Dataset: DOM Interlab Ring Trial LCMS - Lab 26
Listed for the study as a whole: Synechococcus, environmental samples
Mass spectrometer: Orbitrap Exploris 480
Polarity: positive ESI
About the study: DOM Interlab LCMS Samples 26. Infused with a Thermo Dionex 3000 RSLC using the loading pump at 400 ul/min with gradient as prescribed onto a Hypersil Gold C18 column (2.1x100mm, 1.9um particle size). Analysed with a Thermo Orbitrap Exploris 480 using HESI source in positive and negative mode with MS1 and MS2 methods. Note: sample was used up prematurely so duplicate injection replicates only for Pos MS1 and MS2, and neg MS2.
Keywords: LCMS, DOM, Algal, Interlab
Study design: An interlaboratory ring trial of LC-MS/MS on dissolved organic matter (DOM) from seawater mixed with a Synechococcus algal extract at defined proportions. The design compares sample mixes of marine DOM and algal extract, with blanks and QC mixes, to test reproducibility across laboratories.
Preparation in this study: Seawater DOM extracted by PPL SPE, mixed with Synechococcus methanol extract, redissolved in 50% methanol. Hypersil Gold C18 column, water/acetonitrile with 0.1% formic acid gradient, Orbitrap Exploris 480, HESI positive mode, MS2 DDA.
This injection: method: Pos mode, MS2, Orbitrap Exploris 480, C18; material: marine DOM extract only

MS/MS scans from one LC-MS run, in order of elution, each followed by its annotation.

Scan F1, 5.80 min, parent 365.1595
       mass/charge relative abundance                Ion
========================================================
          365.1584                999        precursor
          202.0777                466
          347.1486                244 C19H23O6+ (H2O lost)
          319.1531                166 C18H23O5+ (CH2O2 lost)
          287.1272                152 C17H19O4+ (C2H6O3 lost)
          305.1359                130
          301.1435                114 C18H21O4+ (CH2O2 + H2O lost)
          347.1850                104
          273.1117                 98 C16H17O4+ (C3H8O3 lost)
          259.1326                 98 C16H19O3+ (C3H6O4 lost)
          333.1310                 96
          203.0836                 85
          305.1004                 81
          245.1174                 79 C15H17O3+ (C4H8O4 lost)
          231.1015                 77 C14H15O3+ (C5H10O4 lost)
          329.1376                 77 C19H21O5+ (2 H2O lost)
          291.1220                 75 C16H19O5+ (C3H6O2 lost)
          259.0952                 70
Identity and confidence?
Ion C19H25O7+, likely [M+H]+ of C19H24O7; structure open.

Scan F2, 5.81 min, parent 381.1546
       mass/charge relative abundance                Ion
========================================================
          381.1526                999        precursor
          202.0777                566
          363.1438                184 C19H23O7+ (H2O lost)
          303.1227                179 C17H19O5+ (C2H6O3 lost)
          363.2550                153
          349.1270                144
          335.1473                113
          243.1014                112 C15H15O3+ (C4H10O5 lost)
          257.1173                111 C16H17O3+ (C3H8O5 lost)
          289.1069                103 C16H17O5+ (C3H8O3 lost)
          275.1268                102
          229.1219                 97 C15H17O2+ (C4H8O6 lost)
          321.1314                 97
          331.1172                 93 C18H19O6+ (CH6O2 lost)
          215.1067                 85 C14H15O2+ (C5H10O6 lost)
          203.0849                 82
          261.1113                 76 C15H17O4+ (C4H8O4 lost)
          247.0978                 73
Annotation?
Ion C19H25O8+, likely [M+H]+ of C19H24O8; structure open.

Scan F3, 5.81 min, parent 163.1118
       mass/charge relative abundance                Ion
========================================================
          163.1117                999        precursor
          135.0804                291 C9H11O+ (C2H4 lost)
          107.0854                223 C8H11+ (C3H4O lost)
          145.1011                118 C11H13+ (H2O lost)
          121.1011                 97 C9H13+ (C2H2O lost)
          135.1168                 97 C10H15+ (CO lost)
           93.0698                 79 C7H9+ (C4H6O lost)
          117.0698                 70 C9H9+ (C2H6O lost)
          121.0647                 66 C8H9O+ (C3H6 lost)
           79.0541                 62 C6H7+ (C5H8O lost)
          119.0855                 53 C9H11+ (C2H4O lost)
          105.0334                 52 C7H5O+ (C4H10 lost)
          107.0491                 44 C7H7O+ (C4H8 lost)
          139.9823                 43
          135.0441                 41
           91.0540                 40 C7H7+ (C4H8O lost)
          105.0698                 38 C8H9+ (C3H6O lost)
          145.0647                 33
What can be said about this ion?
Composition C11H15O+; not identified further.

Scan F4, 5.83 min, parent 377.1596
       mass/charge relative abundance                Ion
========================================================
          377.1585                999        precursor
          202.0777                315
          331.1539                192 C19H23O5+ (CH2O2 lost)
          359.1484                179 C20H23O6+ (H2O lost)
          317.1371                101
          313.1426                100 C19H21O4+ (CH2O2 + H2O lost)
          299.1276                 95 C18H19O4+ (C2H6O3 lost)
          271.1332                 92 C17H19O3+ (C3H6O4 lost)
          345.1310                 88
          285.1482                 80 C18H21O3+ (C2H4O4 lost)
          257.1167                 76 C16H17O3+ (C4H8O4 lost)
          359.1832                 65
          203.0844                 63
          253.1225                 61 C17H17O2+ (C3H8O5 lost)
          341.1375                 59 C20H21O5+ (2 H2O lost)
          285.1123                 57 C17H17O4+ (C3H8O3 lost)
          229.1221                 54 C15H17O2+ (C5H8O5 lost)
          359.1116                 52
What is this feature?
Composition C20H25O7+; not identified further.

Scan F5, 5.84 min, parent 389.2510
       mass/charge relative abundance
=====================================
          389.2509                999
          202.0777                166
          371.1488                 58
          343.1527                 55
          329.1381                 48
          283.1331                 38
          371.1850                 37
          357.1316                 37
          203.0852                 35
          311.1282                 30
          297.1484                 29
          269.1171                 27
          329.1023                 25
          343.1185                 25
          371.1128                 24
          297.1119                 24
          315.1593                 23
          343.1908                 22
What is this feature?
No annotation.

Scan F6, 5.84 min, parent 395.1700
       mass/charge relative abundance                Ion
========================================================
          395.1685                999        precursor
          202.0777                597
          377.1599                258 C20H25O7+ (H2O lost)
          317.1383                175 C18H21O5+ (C2H6O3 lost)
          299.1275                140 C18H19O4+ (C2H8O4 lost)
          331.1541                120 C19H23O5+ (CH2O2 + H2O lost)
          349.1630                119
          335.1465                119
          345.1323                119 C19H21O6+ (CH6O2 lost)
          363.1410                111
          289.1425                107
          275.1282                107 C16H19O4+ (C4H8O4 lost)
          303.1212                106
          289.1062                105 C16H17O5+ (C4H10O3 lost)
          359.1502                104
          271.1328                103 C17H19O3+ (C3H8O5 lost)
          203.0840                100
          317.1013                 93 C17H17O6+ (C3H10O2 lost)
What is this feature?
Ion C20H27O8+, likely [M+H]+ of C20H26O8; structure open.

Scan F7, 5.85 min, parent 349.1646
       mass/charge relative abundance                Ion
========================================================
          349.1639                999        precursor
          202.0777                551
          331.1536                266 C19H23O5+ (H2O lost)
          303.1586                178 C18H23O4+ (CH2O2 lost)
          271.1326                164 C17H19O3+ (C2H6O3 lost)
          289.1063                163 C16H17O5+ (C3H8O lost)
          285.1484                153 C18H21O3+ (CH2O2 + H2O lost)
          243.1377                147 C16H19O2+ (C3H6O4 lost)
          289.1421                142
          331.1165                142
          303.1226                134 C17H19O5+ (C2H6O lost)
          243.1015                129 C15H15O3+ (C4H10O3 lost)
          271.0960                125 C16H15O4+ (C3H10O2 lost)
          257.1531                122 C17H21O2+ (C2H4O4 lost)
          229.1221                112 C15H17O2+ (C4H8O4 lost)
          203.0841                107
          285.1124                104 C17H17O4+ (C2H8O2 lost)
          257.1170                101 C16H17O3+ (C3H8O3 lost)
Annotation?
Composition C19H25O6+; not identified further.

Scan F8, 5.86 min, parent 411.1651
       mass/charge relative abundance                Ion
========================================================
          202.0777                999
          411.1636                870        precursor
          333.1326                256 C18H21O6+ (C2H6O3 lost)
          379.1389                196 C19H23O8+ (CH4O lost)
          361.1271                186 C19H21O7+ (CH6O2 lost)
          203.0837                158
          315.1226                140 C18H19O5+ (C2H8O4 lost)
          273.1115                134 C16H17O4+ (C4H10O5 lost)
          259.0959                124 C15H15O4+ (C5H12O5 lost)
          365.1611                121
          231.1017                116 C14H15O3+ (C6H12O6 lost)
          319.1183                113 C17H19O6+ (C3H8O3 lost)
          393.1584                111
          351.1440                103 C18H23O7+ (C2H4O2 lost)
          109.0649                101           C7H9O+
          375.1440                 99 C20H23O7+ (2 H2O lost)
          347.1125                 97 C18H19O7+ (C2H8O2 lost)
          347.1490                 95 C19H23O6+ (CH2O2 + H2O lost)
Annotation?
Ion C20H27O9+, likely [M+H]+ of C20H26O9; structure open.

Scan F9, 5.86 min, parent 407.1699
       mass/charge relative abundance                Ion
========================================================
          407.1687                999        precursor
          202.0777                400
          389.1599                179 C21H25O7+ (H2O lost)
          361.1653                139 C20H25O6+ (CH2O2 lost)
          329.1388                110 C19H21O5+ (C2H6O3 lost)
          343.1534                100 C20H23O5+ (CH2O2 + H2O lost)
          375.1429                 86 C20H23O7+ (CH4O lost)
          371.1488                 82 C21H23O6+ (2 H2O lost)
          203.0840                 76
          347.1476                 76
          301.1418                 73
          283.1324                 67 C18H19O3+ (C3H8O5 lost)
          357.1332                 67 C20H21O6+ (CH6O2 lost)
          269.1171                 64 C17H17O3+ (C4H10O5 lost)
          227.1067                 57 C15H15O2+ (C6H12O6 lost)
          315.1582                 57 C19H23O4+ (C2H4O4 lost)
          375.1049                 56
          311.1272                 56 C19H19O4+ (C2H8O4 lost)
Which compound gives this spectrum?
Composition C21H27O8+; not identified further.

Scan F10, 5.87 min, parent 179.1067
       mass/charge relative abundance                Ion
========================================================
          179.1067                999        precursor
          161.0962                348 C11H13O+ (H2O lost)
          133.1012                301 C10H13+ (CH2O2 lost)
          119.0855                268 C9H11+ (C2H4O2 lost)
          137.0961                262 C9H13O+ (C2H2O lost)
          151.1119                120 C10H15O+ (CO lost)
          151.0755                116 C9H11O2+ (C2H4 lost)
          105.0699                108 C8H9+ (C3H6O2 lost)
          137.0598                 76 C8H9O2+ (C3H6 lost)
          123.0803                 71 C8H11O+ (C3H4O lost)
          107.0855                 69 C8H11+ (C3H4O2 lost)
           91.0542                 67 C7H7+ (C4H8O2 lost)
          133.0649                 65 C9H9O+ (C2H6O lost)
          109.0647                 58 C7H9O+ (C4H6O lost)
          121.0648                 56 C8H9O+ (C3H6O lost)
          109.1013                 47 C8H13+ (C3H2O2 lost)
           95.0856                 47 C7H11+ (C4H4O2 lost)
          119.0492                 47 C8H7O+ (C3H8O lost)
Best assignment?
Composition C11H15O2+; not identified further.

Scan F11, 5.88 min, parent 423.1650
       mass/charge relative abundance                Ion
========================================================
          423.1634                999        precursor
          202.0777                453
          405.1552                137 C21H25O8+ (H2O lost)
          345.1325                134 C19H21O6+ (C2H6O3 lost)
          391.1394                112 C20H23O8+ (CH4O lost)
          373.1279                 89 C20H21O7+ (CH6O2 lost)
          363.1445                 82 C19H23O7+ (C2H4O2 lost)
          405.1911                 80
          299.1272                 70 C18H19O4+ (C3H8O5 lost)
          317.1380                 70 C18H21O5+ (C3H6O4 lost)
          285.1127                 69 C17H17O4+ (C4H10O5 lost)
          359.1474                 63
          203.0840                 63
          377.1599                 60 C20H25O7+ (CH2O2 lost)
          257.1172                 60 C16H17O3+ (C5H10O6 lost)
          387.1440                 59 C21H23O7+ (2 H2O lost)
          303.1233                 57 C17H19O5+ (C4H8O4 lost)
          331.1185                 55 C18H19O6+ (C3H8O3 lost)
Identity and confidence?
Ion C21H27O9+, likely [M+H]+ of C21H26O9; structure open.

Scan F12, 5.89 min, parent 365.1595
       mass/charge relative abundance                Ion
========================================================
          365.1585                999        precursor
          202.0777                500
          347.1476                178
          319.1530                160 C18H23O5+ (CH2O2 lost)
          305.1368                155
          287.1274                148 C17H19O4+ (C2H6O3 lost)
          301.1428                130 C18H21O4+ (CH2O2 + H2O lost)
          245.1171                118 C15H17O3+ (C4H8O4 lost)
          259.1327                114 C16H19O3+ (C3H6O4 lost)
          333.1314                110
          273.1126                107 C16H17O4+ (C3H8O3 lost)
          203.0826                101
          329.1393                 88 C19H21O5+ (2 H2O lost)
          259.0964                 86 C15H15O4+ (C4H10O3 lost)
          291.1207                 83
          315.1229                 83 C18H19O5+ (CH6O2 lost)
          241.1221                 81 C16H17O2+ (C3H8O5 lost)
          199.1117                 81 C14H15O+ (C5H10O6 lost)
Identity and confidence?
Ion C19H25O7+, likely [M+H]+ of C19H24O7; structure open.
